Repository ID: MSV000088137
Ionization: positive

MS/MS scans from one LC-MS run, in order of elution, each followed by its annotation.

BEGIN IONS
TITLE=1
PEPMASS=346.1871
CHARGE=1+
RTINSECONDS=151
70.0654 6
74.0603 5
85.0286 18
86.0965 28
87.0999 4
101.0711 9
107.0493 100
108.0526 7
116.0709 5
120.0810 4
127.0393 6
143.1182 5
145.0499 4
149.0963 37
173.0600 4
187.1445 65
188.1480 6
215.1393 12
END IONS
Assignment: Ion formula C16H28NO7+; adduct and structure open.
Peak formulas, by exact mass: 173.0600: C11H9O2+ (C5H19NO5 lost) | 149.0963: C10H13O+ (C6H15NO6 lost) | 145.0499: C6H9O4+ | 127.0393: C6H7O3+ | 107.0493: C7H7O+ | 85.0286: C4H5O2+

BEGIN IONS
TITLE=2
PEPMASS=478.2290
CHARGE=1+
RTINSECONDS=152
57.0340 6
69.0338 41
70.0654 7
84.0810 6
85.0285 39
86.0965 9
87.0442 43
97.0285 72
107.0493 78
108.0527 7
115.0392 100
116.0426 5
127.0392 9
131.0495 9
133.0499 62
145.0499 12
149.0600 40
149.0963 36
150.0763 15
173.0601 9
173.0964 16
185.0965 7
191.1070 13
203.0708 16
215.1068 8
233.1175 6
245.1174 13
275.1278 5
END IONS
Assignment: Ion formula C21H36NO11+; adduct and structure open.
Peak formulas, by exact mass: 245.1174: C15H17O3+ | 233.1175: C14H17O3+ | 215.1068: C14H15O2+ | 203.0708: C12H11O3+ | 191.1070: C12H15O2+ | 185.0965: C13H13O+ | 173.0964: C12H13O+ | 173.0601: C11H9O2+ | 150.0763: C5H12NO4+ | 149.0963: C10H13O+ | 149.0600: C9H9O2+ | 145.0499: C6H9O4+ | 133.0499: C5H9O4+ | 131.0495: C9H7O+ | 127.0392: C6H7O3+ | 115.0392: C5H7O3+ | 107.0493: C7H7O+ | 97.0285: C5H5O2+ | 87.0442: C4H7O2+ | 85.0285: C4H5O2+ | 69.0338: C4H5O+ | 57.0340: C3H5O+

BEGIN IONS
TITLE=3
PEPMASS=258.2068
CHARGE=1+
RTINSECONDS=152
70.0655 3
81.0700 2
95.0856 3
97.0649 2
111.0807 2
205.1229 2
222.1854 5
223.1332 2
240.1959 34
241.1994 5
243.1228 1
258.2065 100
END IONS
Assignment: Likely formula C14H27NO3 ([M+H]+, ion C14H28NO3+).
Chance of each structure for C14H27NO3 [M+H]+: 0.20 CC1NC(CCCCCCCC(=O)O)CCC1O | 0.80 something else
Peak formulas, by exact mass: 258.2065: C14H28NO3+ (precursor) | 240.1959: C14H26NO2+ (H2O lost) | 222.1854: C14H24NO+ (2 H2O lost) | 111.0807: C7H11O+ (C7H17NO2 lost) | 97.0649: C6H9O+ (C8H19NO2 lost) | 95.0856: C7H11+ (C7H17NO3 lost) | 81.0700: C6H9+ (C8H19NO3 lost) | 70.0655: C4H8N+ (C10H20O3 lost)

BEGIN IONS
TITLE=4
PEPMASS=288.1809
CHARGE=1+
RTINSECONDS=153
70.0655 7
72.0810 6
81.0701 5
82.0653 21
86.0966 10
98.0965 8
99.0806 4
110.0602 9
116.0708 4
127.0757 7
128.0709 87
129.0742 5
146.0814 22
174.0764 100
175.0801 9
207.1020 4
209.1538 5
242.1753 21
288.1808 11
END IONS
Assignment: Likely formula C14H25NO5 ([M+H]+, ion C14H26NO5+). Likely class: Carboxylic acids and derivatives.
Peak formulas, by exact mass: 288.1808: C14H26NO5+ (precursor) | 242.1753: C13H24NO3+ (CH2O2 lost) | 209.1538: C13H21O2+ (CH5NO3 lost) | 207.1020: C12H15O3+ (C2H11NO2 lost) | 174.0764: C7H12NO4+ (C7H14O lost) | 146.0814: C6H12NO3+ (C8H14O2 lost) | 128.0709: C6H10NO2+ (C8H16O3 lost) | 127.0757: C7H11O2+ (C7H15NO3 lost) | 116.0708: C5H10NO2+ (C9H16O3 lost) | 110.0602: C6H8NO+ (C8H18O4 lost) | 99.0806: C6H11O+ (C8H15NO4 lost) | 98.0965: C6H12N+ (C8H14O5 lost) | 86.0966: C5H12N+ | 82.0653: C5H8N+ | 81.0701: C6H9+ | 72.0810: C4H10N+ | 70.0655: C4H8N+

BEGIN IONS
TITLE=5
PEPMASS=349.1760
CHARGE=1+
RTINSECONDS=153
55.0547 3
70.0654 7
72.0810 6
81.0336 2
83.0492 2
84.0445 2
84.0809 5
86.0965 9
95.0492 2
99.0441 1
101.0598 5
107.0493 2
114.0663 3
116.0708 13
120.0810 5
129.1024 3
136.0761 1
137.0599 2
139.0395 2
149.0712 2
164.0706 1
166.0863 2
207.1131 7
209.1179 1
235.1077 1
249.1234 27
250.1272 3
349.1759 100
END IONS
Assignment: Ion formula C18H25N2O5+; adduct and structure open. Likely class: Carboxylic acids and derivatives.
Peak formulas, by exact mass: 349.1759: C18H25N2O5+ (precursor) | 249.1234: C13H17N2O3+ (C5H8O2 lost) | 235.1077: C12H15N2O3+ (C6H10O2 lost) | 207.1131: C11H15N2O2+ (C7H10O3 lost) | 166.0863: C9H12NO2+ (C9H13NO3 lost) | 164.0706: C9H10NO2+ (C9H15NO3 lost) | 149.0712: C8H9N2O+ | 139.0395: C7H7O3+ | 137.0599: C8H9O2+ | 136.0761: C8H10NO+ | 129.1024: C6H13N2O+ | 120.0810: C8H10N+ | 116.0708: C5H10NO2+ | 107.0493: C7H7O+ | 101.0598: C5H9O2+ | 99.0441: C5H7O2+ | 95.0492: C6H7O+ | 86.0965: C5H12N+ | 84.0809: C5H10N+ | 84.0445: C4H6NO+ | 83.0492: C5H7O+ | 81.0336: C5H5O+ | 72.0810: C4H10N+ | 70.0654: C4H8N+ | 55.0547: C4H7+

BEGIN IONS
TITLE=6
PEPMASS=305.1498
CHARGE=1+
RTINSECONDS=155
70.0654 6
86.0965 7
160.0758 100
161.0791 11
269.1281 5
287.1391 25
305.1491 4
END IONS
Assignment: Likely formula C16H20N2O4 ([M+H]+, ion C16H21N2O4+). Likely class: Indoles and derivatives.
Chance of each structure for C16H20N2O4 [M+H]+: 0.20 O=C(O)CCCCC(=O)NCCc1c[nH]c2ccc(O)cc12 (in silico) | 0.80 something else
Peak formulas, by exact mass: 305.1491: C16H21N2O4+ (precursor) | 287.1391: C16H19N2O3+ (H2O lost) | 269.1281: C16H17N2O2+ (2 H2O lost) | 160.0758: C10H10NO+ (C6H11NO3 lost) | 86.0965: C5H12N+ | 70.0654: C4H8N+

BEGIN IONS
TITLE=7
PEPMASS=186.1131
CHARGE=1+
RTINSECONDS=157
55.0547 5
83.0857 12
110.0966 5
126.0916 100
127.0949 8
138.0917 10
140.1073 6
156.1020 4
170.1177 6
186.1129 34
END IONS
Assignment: Likely formula C9H15NO3 ([M+H]+, ion C9H16NO3+).
Peak formulas, by exact mass: 186.1129: C9H16NO3+ (precursor) | 156.1020: C8H14NO2+ (CH2O lost) | 140.1073: C8H14NO+ (CH2O2 lost) | 138.0917: C8H12NO+ (CH4O2 lost) | 126.0916: C7H12NO+ (C2H4O2 lost) | 110.0966: C7H12N+ (C2H4O3 lost) | 83.0857: C6H11+ (C3H5NO3 lost) | 55.0547: C4H7+ (C5H9NO3 lost)

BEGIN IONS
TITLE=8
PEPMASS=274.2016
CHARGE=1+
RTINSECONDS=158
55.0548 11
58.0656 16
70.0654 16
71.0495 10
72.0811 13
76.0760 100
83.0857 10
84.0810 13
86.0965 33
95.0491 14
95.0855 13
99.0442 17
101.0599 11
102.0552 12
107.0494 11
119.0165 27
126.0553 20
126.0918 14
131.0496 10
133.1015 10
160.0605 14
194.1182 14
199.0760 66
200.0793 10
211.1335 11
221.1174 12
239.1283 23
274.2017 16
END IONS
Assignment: Ion formula C14H28NO4+; adduct and structure open.
Chance of each structure for C14H27NO4 [M+H]+: 0.07 O=C(O)CCCCCCCCCC(=O)NCCCO (in silico) | 0.05 CN(CCO)C(=O)CCCCCCCCCC(=O)O (in silico) | 0.88 something else
Peak formulas, by exact mass: 274.2017: C14H28NO4+ (precursor) | 211.1335: C12H19O3+ (C2H9NO lost) | 194.1182: C11H16NO2+ (C3H12O2 lost) | 160.0605: C6H10NO4+ (C8H18 lost) | 133.1015: C10H13+ (C4H15NO4 lost) | 131.0496: C9H7O+ (C5H21NO3 lost) | 126.0918: C7H12NO+ (C7H16O3 lost) | 126.0553: C6H8NO2+ (C8H20O2 lost) | 107.0494: C7H7O+ (C7H21NO3 lost) | 102.0552: C4H8NO2+ (C10H20O2 lost) | 101.0599: C5H9O2+ (C9H19NO2 lost) | 99.0442: C5H7O2+ (C9H21NO2 lost) | 95.0855: C7H11+ (C7H17NO4 lost) | 95.0491: C6H7O+ (C8H21NO3 lost) | 86.0965: C5H12N+ (C9H16O4 lost) | 84.0810: C5H10N+ (C9H18O4 lost) | 83.0857: C6H11+ (C8H17NO4 lost) | 76.0760: C3H10NO+ (C11H18O3 lost) | 72.0811: C4H10N+ | 71.0495: C4H7O+ | 70.0654: C4H8N+ | 58.0656: C3H8N+ | 55.0548: C4H7+

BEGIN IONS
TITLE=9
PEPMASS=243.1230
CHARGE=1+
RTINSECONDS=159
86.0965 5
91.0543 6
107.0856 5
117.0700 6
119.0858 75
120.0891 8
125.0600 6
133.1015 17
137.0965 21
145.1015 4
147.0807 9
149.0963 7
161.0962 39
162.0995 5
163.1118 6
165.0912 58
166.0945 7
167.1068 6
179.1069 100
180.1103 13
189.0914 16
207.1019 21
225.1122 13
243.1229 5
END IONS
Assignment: Ion formula C12H19O5+; adduct and structure open.
Peak formulas, by exact mass: 243.1229: C12H19O5+ (precursor) | 225.1122: C12H17O4+ (H2O lost) | 207.1019: C12H15O3+ (2 H2O lost) | 189.0914: C12H13O2+ (3 H2O lost) | 179.1069: C11H15O2+ (CH2O2 + H2O lost) | 167.1068: C10H15O2+ (C2H4O3 lost) | 165.0912: C10H13O2+ (C2H6O3 lost) | 163.1118: C11H15O+ (CH4O4 lost) | 161.0962: C11H13O+ (CH6O4 lost) | 149.0963: C10H13O+ (C2H6O4 lost) | 147.0807: C10H11O+ (C2H8O4 lost) | 145.1015: C11H13+ (CH6O5 lost) | 137.0965: C9H13O+ (C3H6O4 lost) | 133.1015: C10H13+ (C2H6O5 lost) | 125.0600: C7H9O2+ (C5H10O3 lost) | 119.0858: C9H11+ (C3H8O5 lost) | 117.0700: C9H9+ (C3H10O5 lost) | 107.0856: C8H11+ (C4H8O5 lost) | 91.0543: C7H7+ (C5H12O5 lost)

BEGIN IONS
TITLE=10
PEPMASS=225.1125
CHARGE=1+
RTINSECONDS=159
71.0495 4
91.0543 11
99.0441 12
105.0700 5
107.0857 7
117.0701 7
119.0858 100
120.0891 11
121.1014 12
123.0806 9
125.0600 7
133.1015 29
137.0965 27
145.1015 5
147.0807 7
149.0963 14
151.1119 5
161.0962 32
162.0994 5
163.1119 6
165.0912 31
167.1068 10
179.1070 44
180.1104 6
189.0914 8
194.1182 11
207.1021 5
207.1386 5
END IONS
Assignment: Ion formula C12H17O4+; adduct and structure open.
Peak formulas, by exact mass: 207.1021: C12H15O3+ (H2O lost) | 189.0914: C12H13O2+ (2 H2O lost) | 179.1070: C11H15O2+ (CH2O2 lost) | 167.1068: C10H15O2+ (C2H2O2 lost) | 165.0912: C10H13O2+ (C2H4O2 lost) | 163.1119: C11H15O+ (CH2O3 lost) | 161.0962: C11H13O+ (CH2O2 + H2O lost) | 151.1119: C10H15O+ (C2H2O3 lost) | 149.0963: C10H13O+ (C2H4O3 lost) | 147.0807: C10H11O+ (C2H6O3 lost) | 145.1015: C11H13+ (CH4O4 lost) | 137.0965: C9H13O+ (C3H4O3 lost) | 133.1015: C10H13+ (C2H4O4 lost) | 125.0600: C7H9O2+ (C5H8O2 lost) | 123.0806: C8H11O+ (C4H6O3 lost) | 121.1014: C9H13+ (C3H4O4 lost) | 119.0858: C9H11+ (C3H6O4 lost) | 117.0701: C9H9+ (C3H8O4 lost) | 107.0857: C8H11+ (C4H6O4 lost) | 105.0700: C8H9+ (C4H8O4 lost) | 99.0441: C5H7O2+ (C7H10O2 lost) | 91.0543: C7H7+ (C5H10O4 lost) | 71.0495: C4H7O+ (C8H10O3 lost)

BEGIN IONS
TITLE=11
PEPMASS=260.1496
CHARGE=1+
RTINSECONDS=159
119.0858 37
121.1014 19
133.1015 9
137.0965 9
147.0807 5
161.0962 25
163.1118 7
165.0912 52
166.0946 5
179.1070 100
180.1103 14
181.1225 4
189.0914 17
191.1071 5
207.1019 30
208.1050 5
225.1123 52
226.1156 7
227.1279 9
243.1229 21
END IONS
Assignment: Ion formula C12H22NO5+; adduct and structure open.
Peak formulas, by exact mass: 243.1229: C12H19O5+ (NH3 lost) | 225.1123: C12H17O4+ (H2O + NH3 lost) | 207.1019: C12H15O3+ (2 H2O + NH3 lost) | 189.0914: C12H13O2+ (H9NO3 lost) | 181.1225: C11H17O2+ (CH5NO3 lost) | 179.1070: C11H15O2+ (CH7NO3 lost) | 165.0912: C10H13O2+ (C2H9NO3 lost) | 163.1118: C11H15O+ (CH7NO4 lost) | 161.0962: C11H13O+ (CH9NO4 lost) | 147.0807: C10H11O+ (C2H11NO4 lost) | 137.0965: C9H13O+ (C3H9NO4 lost) | 133.1015: C10H13+ (C2H9NO5 lost) | 121.1014: C9H13+ (C3H9NO5 lost) | 119.0858: C9H11+ (C3H11NO5 lost)

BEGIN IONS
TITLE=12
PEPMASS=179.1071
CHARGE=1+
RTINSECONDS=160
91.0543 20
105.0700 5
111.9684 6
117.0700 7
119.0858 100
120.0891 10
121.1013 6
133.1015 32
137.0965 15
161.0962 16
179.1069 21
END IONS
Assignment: Ion formula C11H15O2+; adduct and structure open.
Peak formulas, by exact mass: 179.1069: C11H15O2+ (precursor) | 161.0962: C11H13O+ (H2O lost) | 137.0965: C9H13O+ (C2H2O lost) | 133.1015: C10H13+ (CH2O2 lost) | 121.1013: C9H13+ (C2H2O2 lost) | 119.0858: C9H11+ (C2H4O2 lost) | 117.0700: C9H9+ (C2H6O2 lost) | 105.0700: C8H9+ (C3H6O2 lost) | 91.0543: C7H7+ (C4H8O2 lost)

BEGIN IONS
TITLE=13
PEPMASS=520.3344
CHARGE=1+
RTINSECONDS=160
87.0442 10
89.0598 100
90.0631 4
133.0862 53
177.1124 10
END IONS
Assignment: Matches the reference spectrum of undecaethylene glycol. Formula C22H46O12, ion [M+NH4]+, structure OCCOCCOCCOCCOCCOCCOCCOCCOCCOCCOCCO. Belongs to Organic oxygen compounds / Organooxygen compounds.
Peak formulas, by exact mass: 177.1124: C8H17O4+ | 133.0862: C6H13O3+ | 89.0598: C4H9O2+ | 87.0442: C4H7O2+

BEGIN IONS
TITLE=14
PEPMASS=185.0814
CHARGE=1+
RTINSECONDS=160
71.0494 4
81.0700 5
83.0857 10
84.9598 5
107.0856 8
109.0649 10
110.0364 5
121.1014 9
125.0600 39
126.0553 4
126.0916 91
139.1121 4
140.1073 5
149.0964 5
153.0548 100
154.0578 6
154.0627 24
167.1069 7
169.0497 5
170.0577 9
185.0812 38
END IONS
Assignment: Likely formula C9H12O4 ([M+H]+, ion C9H13O4+).
Chance of each structure for C9H12O4 [M+H]+: 0.20 2,4,5-trimethoxyphenol, COc1cc(OC)c(OC)cc1O | 0.08 3,4,5-Trimethoxyphenol, COc1cc(O)cc(OC)c1OC | 0.72 something else
Peak formulas, by exact mass: 185.0812: C9H13O4+ (precursor) | 169.0497: C8H9O4+ (CH4 lost) | 154.0627: C8H10O3+• | 153.0548: C8H9O3+ (CH4O lost) | 125.0600: C7H9O2+ (C2H4O2 lost) | 109.0649: C7H9O+ (C2H4O3 lost) | 107.0856: C8H11+ (CH2O4 lost) | 83.0857: C6H11+ (C3H2O4 lost) | 81.0700: C6H9+ (C3H4O4 lost) | 71.0494: C4H7O+ (C5H6O3 lost)

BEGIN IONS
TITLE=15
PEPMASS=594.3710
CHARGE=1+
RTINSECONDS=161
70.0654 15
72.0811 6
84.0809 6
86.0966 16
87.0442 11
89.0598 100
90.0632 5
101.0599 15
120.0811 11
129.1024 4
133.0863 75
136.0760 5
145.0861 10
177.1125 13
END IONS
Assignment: Likely formula C25H52O14 ([M+NH4]+, ion C25H56NO14+). Likely class: Glycerolipids.
Chance of each structure for C25H52O14 [M+NH4]+: 0.07 OCCOCCOCCOCCOCCOCCOCC(O)COCCOCCOCCOCCOCCO (in silico) | 0.05 OCCOCCOCCOCCOCCOCCOCCOCCOCCOCCOCCOCC(O)CO (in silico) | 0.04 COC(O)COCCOCCOCCOCCOCCOCCOCCOCCOCCOCCOCCO | 0.03 OCCOCCOCCOCCOCCOCCOCCOCC(O)COCCOCCOCCOCCO (in silico) | 0.81 something else
Peak formulas, by exact mass: 177.1125: C8H17O4+ | 145.0861: C7H13O3+ | 133.0863: C6H13O3+ | 101.0599: C5H9O2+ | 89.0598: C4H9O2+ | 87.0442: C4H7O2+

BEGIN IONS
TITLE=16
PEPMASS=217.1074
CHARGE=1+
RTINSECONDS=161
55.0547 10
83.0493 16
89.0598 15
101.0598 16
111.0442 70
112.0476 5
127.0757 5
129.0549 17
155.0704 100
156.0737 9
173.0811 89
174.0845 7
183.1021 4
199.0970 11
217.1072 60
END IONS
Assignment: Ion formula C10H17O5+; adduct and structure open.
Peak formulas, by exact mass: 217.1072: C10H17O5+ (precursor) | 199.0970: C10H15O4+ (H2O lost) | 173.0811: C8H13O4+ (C2H4O lost) | 155.0704: C8H11O3+ (C2H6O2 lost) | 129.0549: C6H9O3+ (C4H8O2 lost) | 127.0757: C7H11O2+ (C3H6O3 lost) | 111.0442: C6H7O2+ (C4H10O3 lost) | 101.0598: C5H9O2+ (C5H8O3 lost) | 89.0598: C4H9O2+ (C6H8O3 lost) | 83.0493: C5H7O+ (C5H10O4 lost) | 55.0547: C4H7+ (C6H10O5 lost)

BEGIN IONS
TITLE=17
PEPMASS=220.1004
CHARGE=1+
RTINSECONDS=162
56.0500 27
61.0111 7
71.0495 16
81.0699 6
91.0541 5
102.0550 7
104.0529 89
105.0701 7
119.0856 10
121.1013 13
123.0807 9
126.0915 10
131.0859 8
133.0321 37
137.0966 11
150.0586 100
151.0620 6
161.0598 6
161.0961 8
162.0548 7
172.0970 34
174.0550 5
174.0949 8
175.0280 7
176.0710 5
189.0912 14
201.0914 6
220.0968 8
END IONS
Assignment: Formula C9H17NO3S, ion [M+H]+. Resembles Met-C4:0 (CCCC(=O)NC(CCSC)C(=O)O) but not peak for peak; possibly an isomer.
Peak formulas, by exact mass: 174.0949: C8H16NOS+ (CH2O2 lost) | 172.0970: C8H14NO3+ (CH4S lost) | 150.0586: C5H12NO2S+ (C4H6O lost) | 133.0321: C5H9O2S+ (C4H9NO lost) | 126.0915: C7H12NO+ (C2H6O2S lost) | 123.0807: C8H11O+ (CH7NO2S lost) | 104.0529: C4H10NS+ (C5H8O3 lost) | 102.0550: C4H8NO2+ (C5H10OS lost) | 71.0495: C4H7O+ (C5H11NO2S lost) | 61.0111: C2H5S+ (C7H13NO3 lost) | 56.0500: C3H6N+ (C6H12O3S lost)

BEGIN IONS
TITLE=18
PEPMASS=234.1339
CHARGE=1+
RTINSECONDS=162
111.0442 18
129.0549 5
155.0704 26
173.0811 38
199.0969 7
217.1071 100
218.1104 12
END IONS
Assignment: Ion formula C10H20NO5+; adduct and structure open.
Peak formulas, by exact mass: 217.1071: C10H17O5+ (NH3 lost) | 199.0969: C10H15O4+ (H2O + NH3 lost) | 173.0811: C8H13O4+ (C2H7NO lost) | 155.0704: C8H11O3+ (C2H9NO2 lost) | 129.0549: C6H9O3+ (C4H11NO2 lost) | 111.0442: C6H7O2+ (C4H13NO3 lost)

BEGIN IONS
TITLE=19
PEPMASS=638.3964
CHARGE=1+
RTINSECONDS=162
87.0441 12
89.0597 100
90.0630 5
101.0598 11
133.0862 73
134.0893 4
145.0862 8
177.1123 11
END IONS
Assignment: Likely formula C27H56O15 ([M+NH4]+, ion C27H60NO15+). Likely class: Glycerolipids.
Chance of each structure for C27H56O15 [M+NH4]+: 0.11 OCCOCCOCCOCCOCCOCCOCCOCCOCCOCCOCCOCOCCOCCO | 0.10 OCCOCCOCCOCCOCCOCCOCC(O)COCCOCCOCCOCCOCCOCCO (in silico) | 0.79 something else
Peak formulas, by exact mass: 177.1123: C8H17O4+ | 145.0862: C7H13O3+ | 133.0862: C6H13O3+ | 101.0598: C5H9O2+ | 89.0597: C4H9O2+ | 87.0441: C4H7O2+

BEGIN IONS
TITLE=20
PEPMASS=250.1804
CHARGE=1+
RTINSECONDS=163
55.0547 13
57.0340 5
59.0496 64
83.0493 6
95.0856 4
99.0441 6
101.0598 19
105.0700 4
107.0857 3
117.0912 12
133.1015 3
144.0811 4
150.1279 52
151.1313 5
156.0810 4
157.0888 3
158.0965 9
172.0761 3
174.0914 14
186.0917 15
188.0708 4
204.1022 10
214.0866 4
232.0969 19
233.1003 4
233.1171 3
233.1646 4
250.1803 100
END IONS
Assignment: Ion formula C15H24NO2+; adduct and structure open.
Peak formulas, by exact mass: 250.1803: C15H24NO2+ (precursor) | 150.1279: C10H16N+ (C5H8O2 lost) | 133.1015: C10H13+ (C5H11NO2 lost) | 117.0912: C6H13O2+ (C9H11N lost) | 107.0857: C8H11+ (C7H13NO2 lost) | 105.0700: C8H9+ (C7H15NO2 lost) | 101.0598: C5H9O2+ (C10H15N lost) | 99.0441: C5H7O2+ (C10H17N lost) | 95.0856: C7H11+ (C8H13NO2 lost) | 83.0493: C5H7O+ (C10H17NO lost) | 59.0496: C3H7O+ (C12H17NO lost) | 57.0340: C3H5O+ (C12H19NO lost) | 55.0547: C4H7+ (C11H17NO2 lost)

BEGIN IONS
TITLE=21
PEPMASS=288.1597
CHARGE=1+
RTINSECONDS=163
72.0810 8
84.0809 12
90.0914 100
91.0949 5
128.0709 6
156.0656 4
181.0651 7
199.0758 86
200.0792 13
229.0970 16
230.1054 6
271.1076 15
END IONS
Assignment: Likely formula C17H21NO3 ([M+H]+, ion C17H22NO3+). Likely class: Benzene and substituted derivatives.
Peak formulas, by exact mass: 199.0758: C13H11O2+ (C4H11NO lost) | 156.0656: C7H10NO3+ (C10H12 lost) | 128.0709: C6H10NO2+ (C11H12O lost) | 90.0914: C4H12NO+ (C13H10O2 lost) | 84.0809: C5H10N+ | 72.0810: C4H10N+

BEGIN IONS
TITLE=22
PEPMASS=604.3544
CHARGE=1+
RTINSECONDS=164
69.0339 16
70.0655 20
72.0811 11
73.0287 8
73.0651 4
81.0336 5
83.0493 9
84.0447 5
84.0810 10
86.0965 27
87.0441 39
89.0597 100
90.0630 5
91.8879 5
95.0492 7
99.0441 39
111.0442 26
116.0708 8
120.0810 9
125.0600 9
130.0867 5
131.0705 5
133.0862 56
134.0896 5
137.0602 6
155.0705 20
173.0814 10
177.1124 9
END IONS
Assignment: Ion formula C26H54NO14+; adduct and structure open.
Peak formulas, by exact mass: 177.1124: C8H17O4+ | 173.0814: C8H13O4+ | 155.0705: C8H11O3+ | 137.0602: C8H9O2+ | 133.0862: C6H13O3+ | 131.0705: C6H11O3+ | 125.0600: C7H9O2+ | 111.0442: C6H7O2+ | 99.0441: C5H7O2+ | 95.0492: C6H7O+ | 89.0597: C4H9O2+ | 87.0441: C4H7O2+ | 83.0493: C5H7O+ | 81.0336: C5H5O+ | 73.0651: C4H9O+ | 73.0287: C3H5O2+ | 69.0339: C4H5O+
